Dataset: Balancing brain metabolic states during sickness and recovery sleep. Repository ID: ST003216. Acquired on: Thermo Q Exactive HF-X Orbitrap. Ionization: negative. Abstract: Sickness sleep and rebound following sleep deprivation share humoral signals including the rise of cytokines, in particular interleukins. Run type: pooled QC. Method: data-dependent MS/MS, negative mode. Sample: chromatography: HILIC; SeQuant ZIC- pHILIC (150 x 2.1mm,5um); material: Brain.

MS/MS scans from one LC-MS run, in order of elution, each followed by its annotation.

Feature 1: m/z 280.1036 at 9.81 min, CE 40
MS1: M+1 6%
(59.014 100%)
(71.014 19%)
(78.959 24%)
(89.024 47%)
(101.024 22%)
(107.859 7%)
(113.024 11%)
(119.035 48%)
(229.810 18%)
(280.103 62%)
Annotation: Composition C10H18NO8-; not identified further.

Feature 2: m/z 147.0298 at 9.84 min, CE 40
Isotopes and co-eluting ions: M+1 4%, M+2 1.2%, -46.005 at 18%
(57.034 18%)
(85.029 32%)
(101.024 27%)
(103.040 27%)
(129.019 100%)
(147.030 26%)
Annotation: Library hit: 2-Hydroxyglutaric acid; C5H8O5; [M-H]-; O=C(O)CCC(O)C(=O)O. Could also be 3-Hydroxyglutaric acid (O=C(O)CC(O)CC(=O)O). Belongs to Hydroxy acids and derivatives.

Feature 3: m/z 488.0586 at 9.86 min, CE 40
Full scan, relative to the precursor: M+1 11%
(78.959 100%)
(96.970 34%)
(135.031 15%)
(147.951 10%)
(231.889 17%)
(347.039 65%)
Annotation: Formula C12H21N5O12P2 ([M-H]-), rings plus double bonds: 6. No structure assigned.

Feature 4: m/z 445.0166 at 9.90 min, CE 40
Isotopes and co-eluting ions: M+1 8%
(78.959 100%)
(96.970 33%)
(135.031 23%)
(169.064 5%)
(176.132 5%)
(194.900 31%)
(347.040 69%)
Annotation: Composition C10H15N4O12P2-; not identified further. Likely class: Purine nucleotides.

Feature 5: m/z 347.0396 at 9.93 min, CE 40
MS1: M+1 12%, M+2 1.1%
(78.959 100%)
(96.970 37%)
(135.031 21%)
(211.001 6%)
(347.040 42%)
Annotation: Neutral formula C10H13N4O8P ([M-H]-); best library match Inosine-5'-monophosphate, SMILES O=c1[nH]cnc2c1ncn2C1OC(COP(=O)(O)O)C(O)C1O. Class: Purine nucleotides. Possibly an in-source product of 3.

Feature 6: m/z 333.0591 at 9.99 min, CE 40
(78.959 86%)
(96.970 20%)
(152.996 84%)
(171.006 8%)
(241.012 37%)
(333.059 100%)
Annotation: C9H18O11P-; most likely C9H19O11P as [M-H]-. No structure assigned. Likely class: Glycerophospholipids.
Structure candidates for C9H19O11P [M-H]-, most likely first: Glycerylphosphoinositol, O=P(O)(OCC(O)CO)OC1C(O)C(O)C(O)C(O)C1O (0.49) | O=P(O)(OCC(O)CO)OC1OC(CO)C(O)C(O)C1O (0.07) | O=P(O)(OC(CO)CO)OC1C(O)C(O)C(O)C(O)C1O (in silico) (0.03) | something else (0.41)

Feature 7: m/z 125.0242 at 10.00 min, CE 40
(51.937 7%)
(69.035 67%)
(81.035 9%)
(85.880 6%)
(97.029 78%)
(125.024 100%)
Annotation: Assigned ions: 97.029 C5H5O2-, 81.035 C5H5O-, 69.035 C4H5O-. Composition C6H5O3-; not identified further. Likely class: Phenols.

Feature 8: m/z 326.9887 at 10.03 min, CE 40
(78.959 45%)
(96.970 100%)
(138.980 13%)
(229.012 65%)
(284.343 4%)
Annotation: Fragments: 229.012 C5H10O8P-, 96.970 H2O4P-, 78.959 O3P-. Composition C5H13O12P2-; not identified further.

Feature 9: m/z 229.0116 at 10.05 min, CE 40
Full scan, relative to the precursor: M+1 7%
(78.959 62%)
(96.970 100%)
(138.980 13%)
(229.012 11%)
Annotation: Fragment formulas: 138.980 C2H4O5P-, 96.970 H2O4P-, 78.959 O3P-. Composition C5H10O8P-; not identified further.

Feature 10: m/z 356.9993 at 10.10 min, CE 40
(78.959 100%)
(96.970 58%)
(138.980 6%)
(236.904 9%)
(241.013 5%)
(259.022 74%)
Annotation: Composition C6H15O13P2-; not identified further.

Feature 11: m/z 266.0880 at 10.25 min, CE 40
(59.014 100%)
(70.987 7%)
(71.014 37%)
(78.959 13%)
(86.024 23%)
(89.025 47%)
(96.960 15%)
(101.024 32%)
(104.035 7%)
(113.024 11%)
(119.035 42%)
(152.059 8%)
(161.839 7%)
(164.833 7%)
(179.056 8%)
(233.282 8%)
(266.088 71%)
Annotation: Composition C9H16NO8-; not identified further. Likely class: Organooxygen compounds.

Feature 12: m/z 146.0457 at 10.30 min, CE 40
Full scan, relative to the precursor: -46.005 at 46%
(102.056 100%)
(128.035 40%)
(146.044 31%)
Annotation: Composition C5H8NO4-; not identified further. Likely class: Carboxylic acids and derivatives.
